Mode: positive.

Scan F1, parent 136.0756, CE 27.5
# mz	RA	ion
53.0394	17	C4H5+
65.0393	9	C5H5+
67.0550	19	C5H7+
68.0502	20	C4H6N+
79.0548	11	C6H7+
80.0501	9	C5H6N+
81.0705	14	C6H9+
91.0547	73	C7H7+
93.0578	11
93.0704	26	C7H9+
94.0417	23	C6H6O+•
95.0496	44	C6H7O+
95.0606	12
95.0860	9
96.0686	19
108.0811	16	C7H10N+
109.0763	16
109.1015	8
122.0364	31
122.0728	10
126.0552	8
136.0757	100	C8H10NO+ precursor
Composition C8H10NO+; not identified further.

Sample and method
Species named by the depositors: Vachellia farnesiana
Instrument: Q Exactive
Study: Reference metabolome of Vachellia farnesiana, several tissues, redundant spectra removed
